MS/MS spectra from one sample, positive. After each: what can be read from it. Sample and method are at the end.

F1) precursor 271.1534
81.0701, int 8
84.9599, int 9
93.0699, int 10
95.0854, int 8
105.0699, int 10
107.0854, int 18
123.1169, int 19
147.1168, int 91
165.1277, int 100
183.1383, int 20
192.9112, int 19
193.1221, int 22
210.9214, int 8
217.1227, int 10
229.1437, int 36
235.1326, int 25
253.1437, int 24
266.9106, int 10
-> Composition C14H23O5+; not identified further. Observed at 223 s.
Peak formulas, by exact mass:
81.0701: C6H9+
93.0699: C7H9+
95.0854: C7H11+
105.0699: C8H9+
107.0854: C8H11+
123.1169: C9H15+
147.1168: C11H15+
165.1277: C11H17O+
183.1383: C11H19O2+ (loss of C3H4O3)
193.1221: C12H17O2+ (loss of C2H6O3)
217.1227: C14H17O2+ (loss of 3 H2O)
229.1437: C12H21O4+ (loss of C2H2O)
235.1326: C14H19O3+ (loss of 2 H2O)
253.1437: C14H21O4+ (loss of H2O)

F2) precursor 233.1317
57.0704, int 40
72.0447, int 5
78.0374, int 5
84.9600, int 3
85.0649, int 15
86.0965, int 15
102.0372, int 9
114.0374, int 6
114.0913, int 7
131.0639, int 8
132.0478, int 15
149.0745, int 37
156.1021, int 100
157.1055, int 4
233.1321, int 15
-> Likely formula C10H20N2O2S ([M+H]+, ion C10H21N2O2S+). Class: Carboxylic acids and derivatives. Observed at 224 s.
Peak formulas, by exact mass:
57.0704: C4H9+
72.0447: C3H6NO+
78.0374: C2H8NS+
85.0649: C5H9O+
86.0965: C5H12N+
102.0372: C4H8NS+
114.0374: C5H8NS+
114.0913: C6H12NO+
131.0639: C5H11N2S+
132.0478: C5H10NOS+
149.0745: C5H13N2OS+ (loss of C5H8O)
156.1021: C8H14NO2+ (loss of C2H7NS)
233.1321: C10H21N2O2S+ precursor
Ranked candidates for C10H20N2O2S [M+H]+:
CCC(C)C(=O)NCCC(=O)NCCS (in silico), p=15%
something else, p=85%

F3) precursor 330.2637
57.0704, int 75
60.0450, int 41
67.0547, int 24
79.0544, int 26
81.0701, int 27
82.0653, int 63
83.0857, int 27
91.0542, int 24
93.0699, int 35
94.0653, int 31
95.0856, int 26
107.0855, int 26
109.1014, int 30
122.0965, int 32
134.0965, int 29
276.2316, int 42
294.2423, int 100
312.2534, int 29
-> Likely formula C18H35NO4 ([M+H]+, ion C18H36NO4+). Observed at 225 s.
Peak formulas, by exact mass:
57.0704: C4H9+
60.0450: C2H6NO+
67.0547: C5H7+
79.0544: C6H7+
81.0701: C6H9+
82.0653: C5H8N+
83.0857: C6H11+
91.0542: C7H7+
93.0699: C7H9+
94.0653: C6H8N+
95.0856: C7H11+
107.0855: C8H11+
109.1014: C8H13+
122.0965: C8H12N+
134.0965: C9H12N+
276.2316: C18H30NO+ (loss of 3 H2O)
294.2423: C18H32NO2+ (loss of 2 H2O)
312.2534: C18H34NO3+ (loss of H2O)

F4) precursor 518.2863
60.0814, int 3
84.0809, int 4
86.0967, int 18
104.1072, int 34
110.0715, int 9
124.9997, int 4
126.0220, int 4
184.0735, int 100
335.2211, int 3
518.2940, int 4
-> Composition C23H46NNaO8P+; not identified further. This ion alone may not settle the call. Observed at 230 s.
Peak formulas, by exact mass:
84.0809: C5H10N+
86.0967: C5H12N+
104.1072: C5H14NO+

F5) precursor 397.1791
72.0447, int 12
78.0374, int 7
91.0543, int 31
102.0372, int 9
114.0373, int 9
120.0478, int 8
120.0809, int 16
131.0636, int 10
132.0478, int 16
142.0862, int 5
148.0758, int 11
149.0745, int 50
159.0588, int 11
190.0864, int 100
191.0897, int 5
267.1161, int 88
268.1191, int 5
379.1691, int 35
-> Likely formula C19H28N2O5S ([M+H]+, ion C19H29N2O5S+). Observed at 230 s.
Peak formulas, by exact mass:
72.0447: C3H6NO+
78.0374: C2H8NS+
91.0543: C7H7+
102.0372: C4H8NS+
114.0373: C5H8NS+
120.0478: C4H10NOS+
120.0809: C8H10N+
131.0636: C5H11N2S+
132.0478: C5H10NOS+
142.0862: C7H12NO2+
148.0758: C9H10NO+
149.0745: C5H13N2OS+
159.0588: C6H11N2OS+
190.0864: C11H12NO2+
267.1161: C13H19N2O2S+
379.1691: C19H27N2O4S+ (loss of H2O)
Ranked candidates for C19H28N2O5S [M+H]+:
CC(C)(CO)C(O)C(=O)NCCC(=O)NCCSC(=O)Cc1ccccc1 (in silico), p=24%
something else, p=76%

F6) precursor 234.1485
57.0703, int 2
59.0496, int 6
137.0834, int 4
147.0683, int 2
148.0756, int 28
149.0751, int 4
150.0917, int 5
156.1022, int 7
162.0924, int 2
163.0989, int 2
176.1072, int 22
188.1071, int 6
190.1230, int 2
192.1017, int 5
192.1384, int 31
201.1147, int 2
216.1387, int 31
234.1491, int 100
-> Composition C14H20NO2+; not identified further. Observed at 230 s.
Peak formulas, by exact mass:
57.0703: C4H9+
59.0496: C3H7O+
137.0834: C8H11NO+•
148.0756: C9H10NO+ (loss of C5H10O)
150.0917: C9H12NO+ (loss of C5H8O)
156.1022: C8H14NO2+ (loss of C6H6)
162.0924: C10H12NO+ (loss of C4H8O)
176.1072: C11H14NO+ (loss of C3H6O)
188.1071: C12H14NO+ (loss of C2H6O)
190.1230: C12H16NO+ (loss of C2H4O)
192.1017: C11H14NO2+ (loss of C3H6)
192.1384: C12H18NO+ (loss of C2H2O)
216.1387: C14H18NO+ (loss of H2O)
234.1491: C14H20NO2+ precursor

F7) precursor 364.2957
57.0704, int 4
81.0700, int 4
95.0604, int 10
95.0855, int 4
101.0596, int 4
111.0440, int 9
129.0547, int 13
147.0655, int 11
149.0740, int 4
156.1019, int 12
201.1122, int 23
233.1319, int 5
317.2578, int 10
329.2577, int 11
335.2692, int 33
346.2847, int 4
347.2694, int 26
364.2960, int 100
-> Composition C21H38N3O2+; not identified further. Observed at 232 s.
Peak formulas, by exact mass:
57.0704: C4H9+
81.0700: C6H9+
95.0604: C5H7N2+
95.0855: C7H11+
101.0596: C5H9O2+
111.0440: C6H7O2+
156.1019: C8H14NO2+
317.2578: C20H33N2O+ (loss of CH5NO)
329.2577: C21H33N2O+ (loss of H2O + NH3)
335.2692: C20H35N2O2+ (loss of CH3N)
346.2847: C21H36N3O+ (loss of H2O)
347.2694: C21H35N2O2+ (loss of NH3)
364.2960: C21H38N3O2+ precursor

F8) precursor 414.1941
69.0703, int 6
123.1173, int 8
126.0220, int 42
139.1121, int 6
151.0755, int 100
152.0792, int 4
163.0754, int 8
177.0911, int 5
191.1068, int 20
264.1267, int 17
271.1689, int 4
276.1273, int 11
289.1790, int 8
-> Likely formula C20H31NO6S ([M+H]+, ion C20H32NO6S+). Observed at 235 s.
Peak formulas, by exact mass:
69.0703: C5H9+
123.1173: C9H15+
126.0220: C2H8NO3S+
139.1121: C9H15O+
151.0755: C9H11O2+
163.0754: C10H11O2+
177.0911: C11H13O2+
191.1068: C12H15O2+
264.1267: C11H22NO4S+
271.1689: C18H23O2+
276.1273: C12H22NO4S+
289.1790: C18H25O3+
Ranked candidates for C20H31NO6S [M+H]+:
Cc1c(O)cc2c(c1C)OC(C)(CCCC(C)C(=O)NCCS(=O)(=O)O)CC2 (in silico), p=21%
something else, p=79%

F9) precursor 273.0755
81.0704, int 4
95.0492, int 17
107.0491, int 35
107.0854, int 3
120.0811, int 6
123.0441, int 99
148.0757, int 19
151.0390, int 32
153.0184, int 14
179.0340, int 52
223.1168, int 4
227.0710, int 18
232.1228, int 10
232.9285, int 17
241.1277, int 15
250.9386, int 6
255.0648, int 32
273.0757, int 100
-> Likely formula C15H12O5 ([M+H]+, ion C15H13O5+). Observed at 236 s.
Peak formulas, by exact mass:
95.0492: C6H7O+
107.0491: C7H7O+
123.0441: C7H7O2+
151.0390: C8H7O3+
153.0184: C7H5O4+
179.0340: C9H7O4+ (loss of C6H6O)
227.0710: C14H11O3+ (loss of CH2O2)
255.0648: C15H11O4+ (loss of H2O)
273.0757: C15H13O5+ precursor
Ranked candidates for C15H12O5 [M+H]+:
BIDD:ER0071, O=C1c2c(O)cc(O)cc2OCC1c1ccc(O)cc1, p=52%
6-Hydroxydihydrodaidzein, O=C1c2cc(O)c(O)cc2OCC1c1ccc(O)cc1, p=18%
8-Hydroxydihydrodaidzein, O=C1c2ccc(O)c(O)c2OCC1c1ccc(O)cc1, p=5%
7,8-dihydroxy-3-(4-hydroxyphenyl)-3,4-dihydrochromen-2-one, O=C1Oc2c(ccc(O)c2O)CC1c1ccc(O)cc1, p=4%
something else, p=21%

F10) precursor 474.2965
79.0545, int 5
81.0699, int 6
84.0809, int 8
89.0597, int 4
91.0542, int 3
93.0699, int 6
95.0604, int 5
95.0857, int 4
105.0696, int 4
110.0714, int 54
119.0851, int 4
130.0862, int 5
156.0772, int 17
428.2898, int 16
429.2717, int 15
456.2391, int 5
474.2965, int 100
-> Composition C26H40N3O5+; not identified further. Observed at 239 s.
Peak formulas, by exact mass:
79.0545: C6H7+
81.0699: C6H9+
84.0809: C5H10N+
91.0542: C7H7+
93.0699: C7H9+
95.0604: C5H7N2+
95.0857: C7H11+
105.0696: C8H9+
110.0714: C5H8N3+
119.0851: C9H11+
130.0862: C6H12NO2+
156.0772: C6H10N3O2+
428.2898: C25H38N3O3+ (loss of CH2O2)
474.2965: C26H40N3O5+ precursor

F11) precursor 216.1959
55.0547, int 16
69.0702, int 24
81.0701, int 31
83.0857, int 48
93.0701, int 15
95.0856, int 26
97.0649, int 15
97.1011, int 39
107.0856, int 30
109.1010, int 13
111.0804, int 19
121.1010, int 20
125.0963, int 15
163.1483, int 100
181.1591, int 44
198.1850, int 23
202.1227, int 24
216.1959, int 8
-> Composition C12H26NO2+; not identified further. Observed at 240 s.
Peak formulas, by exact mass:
55.0547: C4H7+
69.0702: C5H9+
81.0701: C6H9+
83.0857: C6H11+
93.0701: C7H9+
95.0856: C7H11+
97.0649: C6H9O+
97.1011: C7H13+
107.0856: C8H11+
109.1010: C8H13+
111.0804: C7H11O+
121.1010: C9H13+ (loss of C3H13NO2)
163.1483: C12H19+ (loss of 2 H2O + NH3)
181.1591: C12H21O+ (loss of H2O + NH3)
198.1850: C12H24NO+ (loss of H2O)
216.1959: C12H26NO2+ precursor

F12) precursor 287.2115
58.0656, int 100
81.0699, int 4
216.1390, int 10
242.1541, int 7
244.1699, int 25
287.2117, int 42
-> Best formula C18H26N2O as [M+H]+; not identified further. Observed at 243 s.
Peak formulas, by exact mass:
58.0656: C3H8N+
216.1390: C14H18NO+ (loss of C4H9N)
242.1541: C16H20NO+ (loss of C2H7N)
244.1699: C16H22NO+ (loss of C2H5N)
287.2117: C18H27N2O+ precursor

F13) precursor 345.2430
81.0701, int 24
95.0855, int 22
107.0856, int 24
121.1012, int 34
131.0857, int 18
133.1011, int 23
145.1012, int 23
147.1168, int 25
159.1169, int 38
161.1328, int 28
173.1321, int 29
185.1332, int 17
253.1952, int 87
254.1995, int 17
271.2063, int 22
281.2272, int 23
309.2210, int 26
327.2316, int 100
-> Composition C22H33O3+; not identified further. Observed at 243 s.
Peak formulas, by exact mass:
81.0701: C6H9+
95.0855: C7H11+
107.0856: C8H11+
121.1012: C9H13+
131.0857: C10H11+
133.1011: C10H13+
145.1012: C11H13+
147.1168: C11H15+
159.1169: C12H15+
161.1328: C12H17+
173.1321: C13H17+
185.1332: C14H17+
253.1952: C19H25+ (loss of C3H8O3)
271.2063: C19H27O+ (loss of C3H6O2)
281.2272: C21H29+ (loss of CH2O2 + H2O)
309.2210: C22H29O+ (loss of 2 H2O)
327.2316: C22H31O2+ (loss of H2O)
Ranked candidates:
Dinorhyocholic acid, CC(C(=O)O)C1CCC2C3C(O)C(O)C4CC(O)CCC4(C)C3CCC12C as [M+H-2H2O]+, p=17%
CC1C(=O)OC2CC3C4CCC5CC6OC6CC5(C)C4CCC3(C)C21 as [M+H]+, p=9%
CC1C(=O)OC2CC3C4CCC5CC(O)C(O)CC5(C)C4CCC3(C)C21 as [M+H-H2O]+, p=7%
CC(C(=O)O)C1CCC2C3CC(=O)C45CC4CCC5(C)C3CCC12C as [M+H]+, p=4%
CC1C(=O)OC2CC3C4CCC5CC(=O)CCC5(C)C4CCC3(C)C21 as [M+H]+, p=4%
something else, p=59%

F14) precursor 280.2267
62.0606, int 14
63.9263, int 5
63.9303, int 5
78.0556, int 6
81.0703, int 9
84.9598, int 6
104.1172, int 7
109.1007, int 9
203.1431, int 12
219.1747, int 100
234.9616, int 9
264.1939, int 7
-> Likely formula C17H29NO2 ([M+H]+, ion C17H30NO2+). Class: Benzene and substituted derivatives. Observed at 245 s.
Peak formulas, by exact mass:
62.0606: C2H8NO+
78.0556: C2H8NO2+
81.0703: C6H9+
109.1007: C8H13+
203.1431: C14H19O+ (loss of C3H11NO)
219.1747: C15H23O+ (loss of C2H7NO)
Ranked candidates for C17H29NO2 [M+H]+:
2,6-ditert-butyl-4-[(2-hydroxyethylamino)methyl]phenol, CC(C)(C)c1cc(CNCCO)cc(C(C)(C)C)c1O, p=35%
something else, p=65%

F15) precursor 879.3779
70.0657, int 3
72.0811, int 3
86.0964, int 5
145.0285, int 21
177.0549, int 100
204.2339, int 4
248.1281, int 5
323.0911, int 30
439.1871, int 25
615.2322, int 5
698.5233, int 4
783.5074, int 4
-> Unknown. Observed at 247 s.

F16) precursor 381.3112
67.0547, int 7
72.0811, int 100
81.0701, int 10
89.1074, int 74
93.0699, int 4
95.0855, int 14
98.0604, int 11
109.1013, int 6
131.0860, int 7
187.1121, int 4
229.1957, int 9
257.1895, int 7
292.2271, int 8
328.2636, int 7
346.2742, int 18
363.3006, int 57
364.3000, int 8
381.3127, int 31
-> Likely formula C22H40N2O3 ([M+H]+, ion C22H41N2O3+). Observed at 247 s.
Peak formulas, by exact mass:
67.0547: C5H7+
72.0811: C4H10N+
81.0701: C6H9+
89.1074: C4H13N2+
93.0699: C7H9+
95.0855: C7H11+
98.0604: C5H8NO+
109.1013: C8H13+
131.0860: C10H11+
187.1121: C13H15O+
292.2271: C18H30NO2+ (loss of C4H11NO)
328.2636: C22H34NO+ (loss of 2 H2O + NH3)
346.2742: C22H36NO2+ (loss of H2O + NH3)
363.3006: C22H39N2O2+ (loss of H2O)
381.3127: C22H41N2O3+ precursor
Ranked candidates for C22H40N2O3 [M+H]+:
CCCCCC(O)C=CC1CCC(=O)C1CCCCC(=O)NCCCCN (in silico), p=11%
something else, p=89%

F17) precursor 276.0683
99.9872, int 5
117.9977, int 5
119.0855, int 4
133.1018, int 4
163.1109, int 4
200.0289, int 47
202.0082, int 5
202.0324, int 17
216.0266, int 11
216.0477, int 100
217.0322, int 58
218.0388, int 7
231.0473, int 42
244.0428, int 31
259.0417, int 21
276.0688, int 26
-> Composition C14H14NO3S+; not identified further. Observed at 250 s.
Peak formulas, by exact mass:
119.0855: C9H11+
200.0289: C12H8OS+•
202.0324: C11H8NOS+ (loss of C3H6O2)
216.0477: C12H10NOS+ (loss of C2H4O2)
217.0322: C12H9O2S+ (loss of C2H5NO)
231.0473: C13H11O2S+ (loss of CH3NO)
244.0428: C13H10NO2S+ (loss of CH4O)
259.0417: C14H11O3S+ (loss of NH3)
276.0688: C14H14NO3S+ precursor

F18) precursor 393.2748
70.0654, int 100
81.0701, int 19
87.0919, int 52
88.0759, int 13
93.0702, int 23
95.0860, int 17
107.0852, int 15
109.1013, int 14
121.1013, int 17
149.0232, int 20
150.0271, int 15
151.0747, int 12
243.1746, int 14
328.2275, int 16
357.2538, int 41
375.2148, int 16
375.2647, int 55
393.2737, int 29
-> Likely formula C22H36N2O4 ([M+H]+, ion C22H37N2O4+). Observed at 251 s.
Peak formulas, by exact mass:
70.0654: C4H8N+
81.0701: C6H9+
87.0919: C4H11N2+
88.0759: C4H10NO+
93.0702: C7H9+
95.0860: C7H11+
107.0852: C8H11+
109.1013: C8H13+
121.1013: C9H13+
149.0232: C8H5O3+
151.0747: C9H11O2+
243.1746: C17H23O+
328.2275: C21H30NO2+ (loss of CH7NO2)
357.2538: C22H33N2O2+ (loss of 2 H2O)
375.2647: C22H35N2O3+ (loss of H2O)
393.2737: C22H37N2O4+ precursor

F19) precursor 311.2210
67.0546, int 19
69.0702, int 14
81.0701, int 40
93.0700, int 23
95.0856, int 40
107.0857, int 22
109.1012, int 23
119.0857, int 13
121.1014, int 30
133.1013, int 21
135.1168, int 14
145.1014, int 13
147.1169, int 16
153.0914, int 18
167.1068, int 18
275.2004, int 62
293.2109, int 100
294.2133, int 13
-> Composition C18H31O4+; not identified further. Class: Fatty Acyls. Observed at 254 s.
Peak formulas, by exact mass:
67.0546: C5H7+
69.0702: C5H9+
81.0701: C6H9+
93.0700: C7H9+
95.0856: C7H11+
107.0857: C8H11+
109.1012: C8H13+
119.0857: C9H11+
121.1014: C9H13+
133.1013: C10H13+
135.1168: C10H15+
145.1014: C11H13+
147.1169: C11H15+
153.0914: C9H13O2+
167.1068: C10H15O2+
275.2004: C18H27O2+ (loss of 2 H2O)
293.2109: C18H29O3+ (loss of H2O)

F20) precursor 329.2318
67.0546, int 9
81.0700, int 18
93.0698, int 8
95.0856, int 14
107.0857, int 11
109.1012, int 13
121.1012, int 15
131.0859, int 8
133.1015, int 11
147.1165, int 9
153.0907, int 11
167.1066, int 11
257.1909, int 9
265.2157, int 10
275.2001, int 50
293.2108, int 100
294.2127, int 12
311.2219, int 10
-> Composition C18H33O5+; not identified further. Observed at 255 s.
Peak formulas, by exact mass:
67.0546: C5H7+
81.0700: C6H9+
93.0698: C7H9+
95.0856: C7H11+
107.0857: C8H11+
109.1012: C8H13+
121.1012: C9H13+
131.0859: C10H11+
133.1015: C10H13+
147.1165: C11H15+
153.0907: C9H13O2+
167.1066: C10H15O2+
257.1909: C18H25O+ (loss of H8O4)
265.2157: C17H29O2+ (loss of CH2O2 + H2O)
275.2001: C18H27O2+ (loss of 3 H2O)
293.2108: C18H29O3+ (loss of 2 H2O)
311.2219: C18H31O4+ (loss of H2O)

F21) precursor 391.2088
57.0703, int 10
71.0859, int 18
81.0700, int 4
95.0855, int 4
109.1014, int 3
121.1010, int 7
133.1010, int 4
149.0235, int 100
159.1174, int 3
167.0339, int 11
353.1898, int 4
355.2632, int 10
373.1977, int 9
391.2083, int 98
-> Likely formula C20H32O6 ([M+Na]+, ion C20H32NaO6+). Observed at 255 s.
Peak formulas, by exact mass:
57.0703: C4H9+
71.0859: C5H11+
95.0855: C7H11+
121.1010: C9H13+
149.0235: C8H5O3+
167.0339: C8H7O4+
373.1977: C20H30NaO5+ (loss of H2O)
391.2083: C20H32NaO6+ precursor

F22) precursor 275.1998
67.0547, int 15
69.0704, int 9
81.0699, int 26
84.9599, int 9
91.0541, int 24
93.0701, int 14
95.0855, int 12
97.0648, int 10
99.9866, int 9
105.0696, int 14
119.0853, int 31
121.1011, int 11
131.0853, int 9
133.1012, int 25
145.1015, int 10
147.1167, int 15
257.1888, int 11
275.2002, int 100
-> Composition C18H27O2+; not identified further. Class: Fatty Acyls. Possibly formed in the source. Observed at 255 s.
Peak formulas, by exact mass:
67.0547: C5H7+
69.0704: C5H9+
81.0699: C6H9+
91.0541: C7H7+
93.0701: C7H9+
95.0855: C7H11+
97.0648: C6H9O+
105.0696: C8H9+
119.0853: C9H11+
121.1011: C9H13+
131.0853: C10H11+
133.1012: C10H13+
145.1015: C11H13+
147.1167: C11H15+
275.2002: C18H27O2+ precursor

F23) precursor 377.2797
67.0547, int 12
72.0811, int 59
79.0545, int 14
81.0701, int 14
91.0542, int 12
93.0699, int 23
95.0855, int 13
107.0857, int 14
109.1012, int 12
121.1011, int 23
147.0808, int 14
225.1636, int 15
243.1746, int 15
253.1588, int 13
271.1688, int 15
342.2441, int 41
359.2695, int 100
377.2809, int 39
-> Likely formula C22H36N2O3 ([M+H]+, ion C22H37N2O3+). Observed at 257 s.
Peak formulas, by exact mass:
67.0547: C5H7+
72.0811: C4H10N+
79.0545: C6H7+
81.0701: C6H9+
91.0542: C7H7+
93.0699: C7H9+
95.0855: C7H11+
107.0857: C8H11+
109.1012: C8H13+
121.1011: C9H13+
147.0808: C10H11O+
243.1746: C17H23O+
342.2441: C22H32NO2+ (loss of H2O + NH3)
359.2695: C22H35N2O2+ (loss of H2O)
377.2809: C22H37N2O3+ precursor

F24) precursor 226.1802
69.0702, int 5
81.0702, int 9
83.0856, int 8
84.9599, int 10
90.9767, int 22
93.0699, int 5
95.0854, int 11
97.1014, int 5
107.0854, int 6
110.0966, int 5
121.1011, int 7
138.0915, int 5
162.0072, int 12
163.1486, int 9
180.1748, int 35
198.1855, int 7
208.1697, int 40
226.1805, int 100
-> Composition C13H24NO2+; not identified further. Observed at 258 s.
Peak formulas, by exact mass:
69.0702: C5H9+
81.0702: C6H9+
83.0856: C6H11+
93.0699: C7H9+
95.0854: C7H11+
97.1014: C7H13+
107.0854: C8H11+
110.0966: C7H12N+
121.1011: C9H13+
138.0915: C8H12NO+ (loss of C5H12O)
163.1486: C12H19+ (loss of CH5NO2)
180.1748: C12H22N+ (loss of CH2O2)
198.1855: C12H24NO+ (loss of CO)
208.1697: C13H22NO+ (loss of H2O)
226.1805: C13H24NO2+ precursor

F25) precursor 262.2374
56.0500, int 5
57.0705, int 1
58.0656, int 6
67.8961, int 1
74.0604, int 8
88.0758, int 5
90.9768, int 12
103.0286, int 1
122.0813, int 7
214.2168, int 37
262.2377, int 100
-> Composition C14H32NO3+; not identified further. Observed at 261 s.
Peak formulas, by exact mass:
56.0500: C3H6N+
58.0656: C3H8N+
74.0604: C3H8NO+
88.0758: C4H10NO+
122.0813: C4H12NO3+
214.2168: C13H28NO+ (loss of CH4O2)
262.2377: C14H32NO3+ precursor
Ranked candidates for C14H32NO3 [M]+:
CCCCCCCCCC[N+](O)(CCO)CCO (in silico), p=15%
something else, p=85%

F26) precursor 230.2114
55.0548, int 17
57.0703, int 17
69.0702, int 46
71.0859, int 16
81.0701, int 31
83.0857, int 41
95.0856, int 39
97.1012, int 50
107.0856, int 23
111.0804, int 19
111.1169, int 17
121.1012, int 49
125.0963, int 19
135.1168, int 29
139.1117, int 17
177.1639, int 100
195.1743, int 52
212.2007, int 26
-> Composition C13H28NO2+; not identified further. Class: Fatty Acyls. Observed at 263 s.
Peak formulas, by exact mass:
55.0548: C4H7+
57.0703: C4H9+
69.0702: C5H9+
71.0859: C5H11+
81.0701: C6H9+
83.0857: C6H11+
95.0856: C7H11+
97.1012: C7H13+
107.0856: C8H11+
111.0804: C7H11O+
111.1169: C8H15+
121.1012: C9H13+
125.0963: C8H13O+
135.1168: C10H15+ (loss of C3H13NO2)
177.1639: C13H21+ (loss of 2 H2O + NH3)
195.1743: C13H23O+ (loss of H2O + NH3)
212.2007: C13H26NO+ (loss of H2O)

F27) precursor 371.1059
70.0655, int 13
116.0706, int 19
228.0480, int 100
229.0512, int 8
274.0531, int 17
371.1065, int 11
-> Composition C19H19N2O4S+; not identified further. Class: Carboxylic acids and derivatives. Observed at 265 s.
Peak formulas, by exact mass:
70.0655: C4H8N+
116.0706: C5H10NO2+
228.0480: C13H10NOS+
274.0531: C14H12NO3S+ (loss of C5H7NO)
371.1065: C19H19N2O4S+ precursor

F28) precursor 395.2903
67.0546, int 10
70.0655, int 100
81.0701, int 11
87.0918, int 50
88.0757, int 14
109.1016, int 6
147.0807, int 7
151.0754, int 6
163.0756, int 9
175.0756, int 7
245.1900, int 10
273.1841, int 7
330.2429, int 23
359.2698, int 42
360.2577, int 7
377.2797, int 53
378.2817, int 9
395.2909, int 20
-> Likely formula C22H38N2O4 ([M+H]+, ion C22H39N2O4+). Observed at 266 s.
Peak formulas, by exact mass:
67.0546: C5H7+
70.0655: C4H8N+
81.0701: C6H9+
87.0918: C4H11N2+
88.0757: C4H10NO+
109.1016: C8H13+
147.0807: C10H11O+
151.0754: C9H11O2+
163.0756: C10H11O2+
175.0756: C11H11O2+
245.1900: C17H25O+
330.2429: C21H32NO2+ (loss of CH7NO2)
359.2698: C22H35N2O2+ (loss of 2 H2O)
377.2797: C22H37N2O3+ (loss of H2O)
395.2909: C22H39N2O4+ precursor

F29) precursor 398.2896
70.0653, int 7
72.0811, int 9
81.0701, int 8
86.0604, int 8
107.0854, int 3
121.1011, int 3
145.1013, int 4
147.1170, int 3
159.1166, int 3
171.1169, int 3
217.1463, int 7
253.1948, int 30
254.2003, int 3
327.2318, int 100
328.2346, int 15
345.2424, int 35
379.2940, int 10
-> Likely formula C22H36O5 ([M+NH4]+, ion C22H40NO5+). Observed at 269 s.
Peak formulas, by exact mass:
81.0701: C6H9+
145.1013: C11H13+
253.1948: C19H25+
327.2318: C22H31O2+ (loss of H9NO3)
345.2424: C22H33O3+ (loss of 2 H2O + NH3)
Ranked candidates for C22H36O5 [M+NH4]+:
Bisnorcholic acid, CC(C(=O)O)C1CCC2C3C(O)CC4CC(O)CCC4(C)C3CC(O)C12C, p=19%
Dinoravicholic acid, CC(C(=O)O)C1C(O)CC2C3C(O)CC4CC(O)CCC4(C)C3CCC21C, p=5%
CC12CCC(O)CC1CC(O)C1C3CCC(CCCC(=O)O)C3C(O)CC12, p=5%
Dinorhyocholic acid, CC(C(=O)O)C1CCC2C3C(O)C(O)C4CC(O)CCC4(C)C3CCC12C, p=3%
CC(C(=O)O)C1CCC2C3CCC4CC(O)(O)CCC4(C)C3CC(O)C12C, p=3%
something else, p=65%
